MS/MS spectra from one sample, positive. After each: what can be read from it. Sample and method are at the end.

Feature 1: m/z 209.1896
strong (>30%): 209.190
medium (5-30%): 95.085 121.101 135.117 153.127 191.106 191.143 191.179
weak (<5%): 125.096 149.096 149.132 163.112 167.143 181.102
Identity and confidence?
The ion is C14H25O+. Eluted at 8.3 min.
Peaks:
95.085 C7H11+
121.101 C9H13+
125.096 C8H13O+
135.117 C10H15+
149.132 C11H17+
153.127 C10H17O+
167.143 C11H19O+
191.179 C14H23+
209.190 C14H25O+ (precursor)

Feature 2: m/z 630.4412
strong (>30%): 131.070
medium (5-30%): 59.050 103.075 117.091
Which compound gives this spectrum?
Ion C30H64NO12+, likely [M+NH4]+ of C30H60O12; structure open. Eluted at 8.4 min.
Possible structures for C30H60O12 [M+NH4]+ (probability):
CC(O)COC(C)COC(C)COC(C)COC(C)COC(C)COC(C)COC(C)COC(C)COC(C)C(=O)O (in silico) 0.09
CC(O)COC(C)COC(C)COC(C)COC(C)COC(C)COC(C)COC(C)COC(C)COCCC(=O)O 0.06
something else 0.85
Peaks:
59.050 C3H7O+
103.075 C5H11O2+
117.091 C6H13O2+
131.070 C6H11O3+

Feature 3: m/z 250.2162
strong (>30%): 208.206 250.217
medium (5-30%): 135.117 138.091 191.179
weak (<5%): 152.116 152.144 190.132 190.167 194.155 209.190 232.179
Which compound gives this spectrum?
The ion is C16H28NO+. Eluted at 8.4 min.
Peaks:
135.117 C10H15+
138.091 C8H12NO+
191.179 C14H23+
208.206 C14H26N+
209.190 C14H25O+
250.217 C16H28NO+ (precursor)

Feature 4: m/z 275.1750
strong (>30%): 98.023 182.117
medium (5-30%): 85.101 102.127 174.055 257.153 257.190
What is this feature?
Ion C16H23N2O2+, likely [M+H]+ of C16H22N2O2; structure open. Eluted at 8.5 min.
Peaks:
85.101 C6H13+
98.023 C4H4NO2+
102.127 C6H16N+
174.055 C10H8NO2+
182.117 C10H16NO2+

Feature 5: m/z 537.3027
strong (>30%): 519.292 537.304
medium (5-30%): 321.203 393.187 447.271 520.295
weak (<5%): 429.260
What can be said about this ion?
Ion C27H46NaO9+, likely [M+Na]+ of C27H46O9; structure open. Eluted at 8.6 min.
Peaks:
321.203 C17H30NaO4+
393.187 C19H30NaO7+
429.260 C24H38NaO5+
447.271 C24H40NaO6+
519.292 C27H44NaO8+
537.304 C27H46NaO9+ (precursor)

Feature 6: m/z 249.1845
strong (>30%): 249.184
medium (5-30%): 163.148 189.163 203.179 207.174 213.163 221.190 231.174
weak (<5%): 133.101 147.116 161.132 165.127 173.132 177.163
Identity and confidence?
Ion C16H25O2+, likely [M+H]+ of C16H24O2; structure open. Eluted at 8.8 min.
Peaks:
133.101 C10H13+
147.116 C11H15+
161.132 C12H17+
163.148 C12H19+
165.127 C11H17O+
173.132 C13H17+
177.163 C13H21+
189.163 C14H21+
203.179 C15H23+
207.174 C14H23O+
213.163 C16H21+
221.190 C15H25O+
231.174 C16H23O+
249.184 C16H25O2+ (precursor)

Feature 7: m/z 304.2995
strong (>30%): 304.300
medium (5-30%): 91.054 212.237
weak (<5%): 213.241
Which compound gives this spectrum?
[M]+ of C21H38N: Benzododecinium, CCCCCCCCCCCC[N+](C)(C)Cc1ccccc1, or an isomer much like it. Eluted at 8.9 min.
Possible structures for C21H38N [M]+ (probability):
Benzododecinium, CCCCCCCCCCCC[N+](C)(C)Cc1ccccc1 0.96
something else 0.04
Peaks:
91.054 C7H7+
212.237 C14H30N+
304.300 C21H38N+ (precursor)

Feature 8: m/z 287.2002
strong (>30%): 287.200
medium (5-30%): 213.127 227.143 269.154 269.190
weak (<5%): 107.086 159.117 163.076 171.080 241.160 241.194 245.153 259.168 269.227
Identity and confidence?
The ion is C19H27O2+. Eluted at 8.9 min.
Peaks:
107.086 C8H11+
159.117 C12H15+
163.076 C10H11O2+
171.080 C12H11O+
213.127 C15H17O+
227.143 C16H19O+
241.194 C18H25+
245.153 C16H21O2+
259.168 C17H23O2+
269.190 C19H25O+
287.200 C19H27O2+ (precursor)

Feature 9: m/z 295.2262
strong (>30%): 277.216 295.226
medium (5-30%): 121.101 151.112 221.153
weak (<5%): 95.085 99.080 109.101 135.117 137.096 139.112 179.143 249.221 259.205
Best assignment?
Ion C18H31O3+, likely [M+H]+ of C18H30O3; structure open. Eluted at 9.0 min.
Peaks:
95.085 C7H11+
99.080 C6H11O+
109.101 C8H13+
121.101 C9H13+
135.117 C10H15+
137.096 C9H13O+
139.112 C9H15O+
151.112 C10H15O+
179.143 C12H19O+
221.153 C14H21O2+
249.221 C17H29O+
259.205 C18H27O+
277.216 C18H29O2+
295.226 C18H31O3+ (precursor)

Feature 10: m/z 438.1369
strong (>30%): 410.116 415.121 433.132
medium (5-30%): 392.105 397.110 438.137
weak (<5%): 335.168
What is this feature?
Unknown. Eluted at 9.0 min.

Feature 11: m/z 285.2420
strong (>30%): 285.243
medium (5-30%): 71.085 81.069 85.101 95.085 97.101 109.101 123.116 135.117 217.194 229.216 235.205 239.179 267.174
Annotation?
The ion is C17H33O3+. Eluted at 9.0 min.
Peaks:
71.085 C5H11+
81.069 C6H9+
85.101 C6H13+
95.085 C7H11+
97.101 C7H13+
109.101 C8H13+
123.116 C9H15+
135.117 C10H15+
217.194 C16H25+
229.216 C14H29O2+
235.205 C16H27O+
285.243 C17H33O3+ (precursor)

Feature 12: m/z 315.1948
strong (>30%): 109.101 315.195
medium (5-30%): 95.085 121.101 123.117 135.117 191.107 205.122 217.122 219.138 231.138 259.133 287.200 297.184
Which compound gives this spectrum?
The ion is C20H27O3+. Eluted at 9.0 min.
Peaks:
95.085 C7H11+
109.101 C8H13+
121.101 C9H13+
123.117 C9H15+
135.117 C10H15+
191.107 C12H15O2+
205.122 C13H17O2+
217.122 C14H17O2+
219.138 C14H19O2+
231.138 C15H19O2+
259.133 C16H19O3+
287.200 C19H27O2+
297.184 C20H25O2+
315.195 C20H27O3+ (precursor)

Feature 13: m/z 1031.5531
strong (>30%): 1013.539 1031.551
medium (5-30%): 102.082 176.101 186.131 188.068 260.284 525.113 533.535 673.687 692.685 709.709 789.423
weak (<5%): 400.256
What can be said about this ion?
Not annotated. Eluted at 9.2 min.

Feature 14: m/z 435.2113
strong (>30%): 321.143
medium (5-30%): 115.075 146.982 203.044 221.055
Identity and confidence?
Ion C18H37NaO8P+, likely [M+Na]+ of C18H37O8P; structure open. Eluted at 9.3 min.
Possible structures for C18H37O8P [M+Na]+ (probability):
bis(2-butoxyethyl) 2-(4-oxobutoxy)ethyl phosphate, CCCCOCCOP(=O)(OCCOCCCC)OCCOCCCC=O 0.11
CCCCOCCOP(=O)(OCCOCCCC)OCCOC(=O)CCC (in silico) 0.08
CCCCOCCOP(=O)(OCCOCCCC)OCCOC(=O)C(C)C (in silico) 0.03
something else 0.78
Peaks:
115.075 C6H11O2+
146.982 C2H5NaO4P+
203.044 C6H13NaO4P+
221.055 C6H15NaO5P+
321.143 C12H27NaO6P+

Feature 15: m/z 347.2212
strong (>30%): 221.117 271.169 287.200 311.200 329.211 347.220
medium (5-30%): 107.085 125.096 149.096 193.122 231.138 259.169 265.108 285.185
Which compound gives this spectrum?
The ion is C21H31O4+. Eluted at 9.3 min.
Peaks:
107.085 C8H11+
125.096 C8H13O+
149.096 C10H13O+
193.122 C12H17O2+
221.117 C13H17O3+
231.138 C15H19O2+
259.169 C17H23O2+
271.169 C18H23O2+
285.185 C19H25O2+
287.200 C19H27O2+
311.200 C21H27O2+
329.211 C21H29O3+
347.220 C21H31O4+ (precursor)

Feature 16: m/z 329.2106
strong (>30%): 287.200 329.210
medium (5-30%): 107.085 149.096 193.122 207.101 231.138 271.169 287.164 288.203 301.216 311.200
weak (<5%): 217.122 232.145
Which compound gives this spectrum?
The ion is C21H29O3+. May be an in-source fragment of scan 15. Eluted at 9.3 min.
Peaks:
107.085 C8H11+
149.096 C10H13O+
193.122 C12H17O2+
207.101 C12H15O3+
217.122 C14H17O2+
231.138 C15H19O2+
271.169 C18H23O2+
287.164 C18H23O3+
287.200 C19H27O2+
301.216 C20H29O2+
311.200 C21H27O2+
329.210 C21H29O3+ (precursor)

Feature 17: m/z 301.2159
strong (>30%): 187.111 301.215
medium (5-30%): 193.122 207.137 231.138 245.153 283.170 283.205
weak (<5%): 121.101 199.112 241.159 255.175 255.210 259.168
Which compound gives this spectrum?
The ion is C20H29O2+. Eluted at 9.3 min.
Peaks:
121.101 C9H13+
187.111 C13H15O+
193.122 C12H17O2+
199.112 C14H15O+
207.137 C13H19O2+
231.138 C15H19O2+
241.159 C17H21O+
245.153 C16H21O2+
255.175 C18H23O+
255.210 C19H27+
259.168 C17H23O2+
283.205 C20H27O+
301.215 C20H29O2+ (precursor)

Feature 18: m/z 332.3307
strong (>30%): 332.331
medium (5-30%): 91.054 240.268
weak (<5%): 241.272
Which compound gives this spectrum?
[M]+ of C23H42N: Benzyl-dimethyl-tetradecylammonium, CCCCCCCCCCCCCC[N+](C)(C)Cc1ccccc1, or an isomer much like it. Eluted at 9.4 min.
Possible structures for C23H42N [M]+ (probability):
Benzyl-dimethyl-tetradecylammonium, CCCCCCCCCCCCCC[N+](C)(C)Cc1ccccc1 0.97
something else 0.03
Peaks:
91.054 C7H7+
240.268 C16H34N+
332.331 C23H42N+ (precursor)

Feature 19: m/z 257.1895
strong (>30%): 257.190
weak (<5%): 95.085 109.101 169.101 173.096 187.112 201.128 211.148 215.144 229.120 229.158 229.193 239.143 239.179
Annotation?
The ion is C18H25O+. Eluted at 9.4 min.
Peaks:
95.085 C7H11+
109.101 C8H13+
169.101 C13H13+
173.096 C12H13O+
187.112 C13H15O+
201.128 C14H17O+
211.148 C16H19+
229.158 C16H21O+
239.179 C18H23+
257.190 C18H25O+ (precursor)

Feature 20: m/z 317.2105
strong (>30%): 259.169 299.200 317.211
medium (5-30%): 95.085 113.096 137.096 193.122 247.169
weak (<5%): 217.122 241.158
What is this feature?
The ion is C20H29O3+. Eluted at 9.5 min.
Peaks:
95.085 C7H11+
113.096 C7H13O+
137.096 C9H13O+
193.122 C12H17O2+
217.122 C14H17O2+
241.158 C17H21O+
247.169 C16H23O2+
259.169 C17H23O2+
299.200 C20H27O2+
317.211 C20H29O3+ (precursor)

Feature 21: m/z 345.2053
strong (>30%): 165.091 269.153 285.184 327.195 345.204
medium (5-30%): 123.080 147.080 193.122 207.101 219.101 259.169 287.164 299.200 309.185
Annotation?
The ion is C21H29O4+. Eluted at 9.5 min.
Peaks:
123.080 C8H11O+
147.080 C10H11O+
165.091 C10H13O2+
193.122 C12H17O2+
207.101 C12H15O3+
219.101 C13H15O3+
259.169 C17H23O2+
269.153 C18H21O2+
285.184 C19H25O2+
287.164 C18H23O3+
299.200 C20H27O2+
309.185 C21H25O2+
327.195 C21H27O3+
345.204 C21H29O4+ (precursor)

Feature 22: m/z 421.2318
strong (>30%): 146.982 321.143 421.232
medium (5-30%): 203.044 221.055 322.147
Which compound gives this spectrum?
Ion C18H39NaO7P+, likely [M+Na]+ of C18H39O7P; structure open. Eluted at 9.6 min.
Possible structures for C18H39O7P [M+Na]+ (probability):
Tri(butoxyethyl)phosphate, CCCCOCCOP(=O)(OCCOCCCC)OCCOCCCC 0.17
something else 0.83
Peaks:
146.982 C2H5NaO4P+
203.044 C6H13NaO4P+
221.055 C6H15NaO5P+
321.143 C12H27NaO6P+
421.232 C18H39NaO7P+ (precursor)

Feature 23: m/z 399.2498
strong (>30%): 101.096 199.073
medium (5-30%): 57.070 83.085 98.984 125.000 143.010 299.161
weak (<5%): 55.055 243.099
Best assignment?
Tri(butoxyethyl)phosphate, C18H39O7P, [M+H]+, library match (level 2). SMILES CCCCOCCOP(=O)(OCCOCCCC)OCCOCCCC. Eluted at 9.6 min.
Peaks:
57.070 C4H9+
83.085 C6H11+
98.984 H4O4P+
101.096 C6H13O+
125.000 C2H6O4P+
143.010 C2H8O5P+
199.073 C6H16O5P+
243.099 C8H20O6P+
299.161 C12H28O6P+

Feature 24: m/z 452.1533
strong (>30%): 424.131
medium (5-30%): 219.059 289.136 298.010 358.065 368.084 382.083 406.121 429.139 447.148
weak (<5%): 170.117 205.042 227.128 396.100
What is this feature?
Unassigned. Eluted at 9.6 min.

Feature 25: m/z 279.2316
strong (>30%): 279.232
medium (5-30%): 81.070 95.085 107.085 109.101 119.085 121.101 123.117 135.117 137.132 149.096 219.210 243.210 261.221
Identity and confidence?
The ion is C18H31O2+. Eluted at 9.6 min.
Peaks:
81.070 C6H9+
95.085 C7H11+
107.085 C8H11+
109.101 C8H13+
119.085 C9H11+
121.101 C9H13+
123.117 C9H15+
135.117 C10H15+
137.132 C10H17+
149.096 C10H13O+
219.210 C16H27+
243.210 C18H27+
261.221 C18H29O+
279.232 C18H31O2+ (precursor)

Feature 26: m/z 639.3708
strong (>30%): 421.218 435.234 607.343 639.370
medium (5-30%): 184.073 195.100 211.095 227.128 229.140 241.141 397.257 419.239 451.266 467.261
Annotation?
Ion C32H56NaO11+, likely [M+Na]+ of C32H56O11; structure open. Eluted at 9.7 min.
Peaks:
211.095 C9H16NaO4+
227.128 C12H19O4+
229.140 C10H22NaO4+
241.141 C11H22NaO4+
397.257 C22H37O6+
419.239 C22H36NaO6+
421.218 C21H34NaO7+
435.234 C22H36NaO7+
451.266 C23H40NaO7+
467.261 C23H40NaO8+
607.343 C31H52NaO10+
639.370 C32H56NaO11+ (precursor)

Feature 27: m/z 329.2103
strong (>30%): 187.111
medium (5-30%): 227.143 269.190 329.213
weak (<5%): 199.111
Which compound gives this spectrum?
The ion is C21H29O3+. Eluted at 10.0 min.
Peaks:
187.111 C13H15O+
199.111 C14H15O+
227.143 C16H19O+
269.190 C19H25O+
329.213 C21H29O3+ (precursor)

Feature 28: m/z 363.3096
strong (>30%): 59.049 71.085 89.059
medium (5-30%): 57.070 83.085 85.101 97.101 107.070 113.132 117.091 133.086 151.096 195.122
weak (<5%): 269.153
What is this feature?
Ion C20H43O5+, likely [M+H]+ of C20H42O5; structure open. Eluted at 10.1 min.
Possible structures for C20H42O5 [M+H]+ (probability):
CCCCC(CC)COCC(C)OCC(C)OCC(C)OCC(C)O 0.17
CCCCCCCCOCC(C)OCC(C)OCC(C)OCC(C)O 0.14
3,6,9,12-Tetraoxatetracosan-1-ol, CCCCCCCCCCCCOCCOCCOCCOCCO 0.07
2-[2-[2-(2-octoxypropoxy)propoxy]propoxy]propan-1-ol, CCCCCCCCOC(C)COC(C)COC(C)COC(C)CO 0.04
CCCCC(CC)COC(C)COC(C)COC(C)COC(C)CO 0.03
something else 0.55
Peaks:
57.070 C4H9+
59.049 C3H7O+
71.085 C5H11+
83.085 C6H11+
85.101 C6H13+
97.101 C7H13+
107.070 C4H11O3+
113.132 C8H17+
117.091 C6H13O2+
151.096 C6H15O4+
195.122 C8H19O5+

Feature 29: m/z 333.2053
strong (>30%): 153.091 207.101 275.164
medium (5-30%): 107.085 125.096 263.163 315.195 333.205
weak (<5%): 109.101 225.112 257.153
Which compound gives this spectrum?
The ion is C20H29O4+. Eluted at 10.1 min.
Peaks:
107.085 C8H11+
109.101 C8H13+
125.096 C8H13O+
153.091 C9H13O2+
207.101 C12H15O3+
225.112 C12H17O4+
257.153 C17H21O2+
263.163 C16H23O3+
275.164 C17H23O3+
315.195 C20H27O3+
333.205 C20H29O4+ (precursor)

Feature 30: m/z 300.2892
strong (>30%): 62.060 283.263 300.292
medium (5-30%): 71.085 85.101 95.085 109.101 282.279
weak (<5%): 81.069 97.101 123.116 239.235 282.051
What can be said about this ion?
Neutral formula C18H37NO2 ([M+H]+); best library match Palmitoylethanolamide, SMILES CCCCCCCCCCCCCCCC(=O)NCCO. Shorthand NAE 16:0. Branching and double-bond position are not determined by this spectrum. Eluted at 10.2 min.
Peaks:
62.060 C2H8NO+
71.085 C5H11+
81.069 C6H9+
85.101 C6H13+
95.085 C7H11+
97.101 C7H13+
109.101 C8H13+
123.116 C9H15+
282.279 C18H36NO+
283.263 C18H35O2+
300.292 C18H38NO2+ (precursor)

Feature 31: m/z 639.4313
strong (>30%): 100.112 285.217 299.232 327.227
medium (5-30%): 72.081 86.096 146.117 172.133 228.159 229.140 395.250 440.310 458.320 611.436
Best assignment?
Ion C33H59N4O8+, likely [M+H]+ of C33H58N4O8; structure open. Likely class: Peptidomimetics. Eluted at 10.3 min.
Possible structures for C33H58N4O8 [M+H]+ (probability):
Sporidesmolide-I, CC(C)CC1N=C(O)C(C(C)C)N=C(O)C(C(C)C)OC(=O)C(CC(C)C)N(C)C(=O)C(C(C)C)N=C(O)C(C(C)C)OC1=O 0.30
CC(C)CC1NC(=O)C(C(C)C)NC(=O)CC(C)COC(=O)C(CC(C)C)N(C)C(=O)C(C(C)C)NC(=O)C(C(C)C)OC1=O 0.15
something else 0.55
Peaks:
72.081 C4H10N+
86.096 C5H12N+
100.112 C6H14N+
146.117 C7H16NO2+
172.133 C9H18NO2+
228.159 C12H22NO3+
285.217 C15H29N2O3+
299.232 C16H31N2O3+
327.227 C17H31N2O4+
458.320 C23H44N3O6+
611.436 C32H59N4O7+

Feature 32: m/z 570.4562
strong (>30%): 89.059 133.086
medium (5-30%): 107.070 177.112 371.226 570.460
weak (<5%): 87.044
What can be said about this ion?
Ion C29H64NO9+, likely [M+NH4]+ of C29H60O9; structure open. Eluted at 10.3 min.
Possible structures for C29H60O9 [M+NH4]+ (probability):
CCCCCCCCCCCC(C)OCCOCCOCCOCCOCCOCCOCCOCCO 0.26
CCCCCCCCCCCCCOCCOCCOCCOCCOCCOCCOCCOCCO 0.14
CCCCCCCCCCC(CC)OCCOCCOCCOCCOCCOCCOCCOCCO (in silico) 0.04
CCCCCCC(CCCCCC)OCCOCCOCCOCCOCCOCCOCCOCCO (in silico) 0.03
something else 0.53
Peaks:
87.044 C4H7O2+
89.059 C4H9O2+
107.070 C4H11O3+
133.086 C6H13O3+
177.112 C8H17O4+
371.226 C16H35O9+
570.460 C29H64NO9+ (precursor)

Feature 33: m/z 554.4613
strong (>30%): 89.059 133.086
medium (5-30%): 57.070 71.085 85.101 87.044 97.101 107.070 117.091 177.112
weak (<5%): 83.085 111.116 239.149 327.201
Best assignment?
Ion C29H64NO8+, likely [M+NH4]+ of C29H60O8; structure open. Eluted at 10.9 min.
Possible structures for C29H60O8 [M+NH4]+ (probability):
CCCCCCCCCCCCCCCOCCOCCOCCOCCOCCOCCOCCO 0.48
something else 0.52
Peaks:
57.070 C4H9+
71.085 C5H11+
83.085 C6H11+
85.101 C6H13+
87.044 C4H7O2+
97.101 C7H13+
107.070 C4H11O3+
111.116 C8H15+
117.091 C6H13O2+
239.149 C10H23O6+
327.201 C14H31O8+

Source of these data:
Source given for the study: environmental samples
Instrument: LTQ Orbitrap Elite
Study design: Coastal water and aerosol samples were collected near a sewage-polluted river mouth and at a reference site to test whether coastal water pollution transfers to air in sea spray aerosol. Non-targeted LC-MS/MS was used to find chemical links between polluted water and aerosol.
Sample metadata: material: sea spray aerosol on filter
Dataset: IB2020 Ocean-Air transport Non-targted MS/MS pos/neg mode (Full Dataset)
